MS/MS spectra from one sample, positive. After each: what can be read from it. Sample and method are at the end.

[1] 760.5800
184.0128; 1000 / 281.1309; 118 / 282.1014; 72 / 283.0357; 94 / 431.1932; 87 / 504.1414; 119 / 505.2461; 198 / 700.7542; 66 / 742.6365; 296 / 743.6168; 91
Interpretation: Ion formula C42H83NO8P+; adduct and structure open. Estimated probability 0.95. RT 4998 s.

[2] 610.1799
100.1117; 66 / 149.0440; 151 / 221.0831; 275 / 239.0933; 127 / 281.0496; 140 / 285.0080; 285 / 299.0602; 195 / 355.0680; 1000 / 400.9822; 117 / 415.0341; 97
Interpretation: Unassigned. RT 4568 s.

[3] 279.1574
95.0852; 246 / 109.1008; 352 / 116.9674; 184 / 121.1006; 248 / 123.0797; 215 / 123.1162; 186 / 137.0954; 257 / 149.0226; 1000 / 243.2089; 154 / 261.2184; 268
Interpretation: Fragments: 149.0226 C8H5O3+, 137.0954 C9H13O+, 123.0797 C8H11O+, 121.1006 C9H13+, 109.1008 C8H13+, 95.0852 C7H11+. C16H23O4+; most likely C16H22O4 as [M+H]+. No structure assigned. Estimated probability 0.99. RT 4742 s.
Chance of each structure for C16H22O4 [M+H]+: Dibutyl phthalate, CCCCOC(=O)c1ccccc1C(=O)OCCCC 0.20; Diisobutyl phthalate, CC(C)COC(=O)c1ccccc1C(=O)OCC(C)C 0.03; not listed 0.77

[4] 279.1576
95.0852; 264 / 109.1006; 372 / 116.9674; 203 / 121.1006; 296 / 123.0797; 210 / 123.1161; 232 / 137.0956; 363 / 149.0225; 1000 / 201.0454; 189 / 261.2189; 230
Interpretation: Assigned ions: 149.0225 C8H5O3+, 137.0956 C9H13O+, 123.1161 C9H15+, 121.1006 C9H13+, 109.1006 C8H13+, 95.0852 C7H11+. Ion formula C16H23O4+; adduct and structure open. Likely class: Benzene and substituted derivatives. Estimated probability 1.00. RT 4977 s.

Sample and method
Species: Mus musculus
Instrument: LTQ Orbitrap Velos
Method: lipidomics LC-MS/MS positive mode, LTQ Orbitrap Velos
Material: lung
Time: 2 days
Project: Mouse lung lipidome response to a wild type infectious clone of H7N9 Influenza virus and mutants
